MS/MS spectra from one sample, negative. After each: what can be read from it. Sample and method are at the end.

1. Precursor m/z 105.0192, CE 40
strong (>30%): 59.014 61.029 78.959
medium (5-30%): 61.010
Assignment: Fragment formulas: 61.029 C2H5O2-, 59.014 C2H3O2-. Composition C3H5O4-; not identified further. Confidence 1.00. It comes off at 0.4 min.

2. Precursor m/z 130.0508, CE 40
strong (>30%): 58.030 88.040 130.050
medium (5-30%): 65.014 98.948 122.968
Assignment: Assigned ions: 88.040 C3H6NO2-, 58.030 C2H4NO-. Composition C5H8NO3-; not identified further. Confidence 1.00. It comes off at 0.4 min.

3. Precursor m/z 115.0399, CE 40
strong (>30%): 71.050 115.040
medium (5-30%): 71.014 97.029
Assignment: Fragment formulas: 97.029 C5H5O2-, 71.050 C4H7O-, 71.014 C3H3O2-. Likely formula C5H8O3 ([M-H]-, ion C5H7O3-). Confidence 0.99. It comes off at 0.4 min.
Candidates for C5H8O3 [M-H]-, with the chance of each: Levulinic acid, CC(=O)CCC(=O)O: 0.34 | 5-oxopentanoate, O=CCCCC(=O)O: 0.15 | something else: 0.51

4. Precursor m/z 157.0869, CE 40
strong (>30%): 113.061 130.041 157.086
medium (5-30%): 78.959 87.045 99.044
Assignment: Peaks explained: 113.061 C6H9O2-, 99.044 C5H7O2-. Composition C8H13O3-; not identified further. Confidence 0.99. It comes off at 0.5 min.

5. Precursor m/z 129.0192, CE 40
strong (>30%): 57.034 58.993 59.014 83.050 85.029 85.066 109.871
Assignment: Assigned ions: 85.029 C4H5O2-, 59.014 C2H3O2-, 57.034 C3H5O-. Composition C5H5O4-; not identified further. Confidence 1.00. It comes off at 0.3 min.

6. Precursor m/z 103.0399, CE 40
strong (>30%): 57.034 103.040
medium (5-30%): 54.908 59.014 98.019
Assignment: Fragment formulas: 59.014 C2H3O2-, 57.034 C3H5O-. Composition C4H7O3-; not identified further. Confidence 1.00. It comes off at 0.5 min.

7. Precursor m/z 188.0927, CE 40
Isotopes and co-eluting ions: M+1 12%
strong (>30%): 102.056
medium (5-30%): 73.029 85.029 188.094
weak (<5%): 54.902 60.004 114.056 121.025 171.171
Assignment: Likely formula C8H15NO4 ([M-H]-, ion C8H14NO4-). Confidence 0.99. It comes off at 0.3 min.
Candidates for C8H15NO4 [M-H]-, with the chance of each: 3-(2-carboxypropylamino)-2-methylpropanoic acid, CC(CNCC(C)C(=O)O)C(=O)O: 0.32 | methyl 3-[(3-methoxy-3-oxopropyl)amino]propanoate, COC(=O)CCNCCC(=O)OC: 0.05 | something else: 0.63

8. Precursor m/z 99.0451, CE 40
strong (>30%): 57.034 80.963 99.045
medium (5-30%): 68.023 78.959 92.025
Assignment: Likely formula C5H8O2 ([M-H]-, ion C5H7O2-). Confidence 0.96. It comes off at 0.3 min.
Candidates for C5H8O2 [M-H]-, with the chance of each: penta-1,4-diene-2,4-diol, C=C(O)CC(=C)O: 0.30 | something else: 0.70

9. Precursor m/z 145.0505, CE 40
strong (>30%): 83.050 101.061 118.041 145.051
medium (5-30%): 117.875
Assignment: Fragment formulas: 101.061 C5H9O2-, 83.050 C5H7O-. Composition C6H9O4-; not identified further. Confidence 1.00. It comes off at 0.3 min.

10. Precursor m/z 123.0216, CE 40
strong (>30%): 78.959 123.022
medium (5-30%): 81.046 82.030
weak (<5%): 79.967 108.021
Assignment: Likely formula C3H9O3P ([M-H]-, ion C3H8O3P-). Confidence 0.97. It comes off at 0.4 min.
Candidates for C3H9O3P [M-H]-, with the chance of each: propylphosphonic acid, CCCP(=O)(O)O: 0.28 | propan-2-ylphosphonic acid, CC(C)P(=O)(O)O: 0.09 | something else: 0.63

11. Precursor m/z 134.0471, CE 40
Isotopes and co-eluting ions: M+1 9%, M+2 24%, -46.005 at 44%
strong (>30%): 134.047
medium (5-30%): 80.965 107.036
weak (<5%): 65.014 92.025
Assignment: Composition C5H4N5-; not identified further. Confidence 1.00. It comes off at 0.4 min.

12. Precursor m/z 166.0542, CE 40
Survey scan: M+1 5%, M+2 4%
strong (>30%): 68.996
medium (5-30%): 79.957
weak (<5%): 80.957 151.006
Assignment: Unassigned. It comes off at 0.4 min.

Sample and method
Mass spectrometer: Thermo Q Exactive HF-X Orbitrap
Study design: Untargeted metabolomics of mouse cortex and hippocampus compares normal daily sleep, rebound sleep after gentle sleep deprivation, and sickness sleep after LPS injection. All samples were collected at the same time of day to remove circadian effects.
Sample metadata: method: data-dependent MS/MS, negative mode; run type: pooled QC; material: Brain; chromatography: HILIC; SeQuant ZIC- pHILIC (150 x 2.1mm,5um)
Study: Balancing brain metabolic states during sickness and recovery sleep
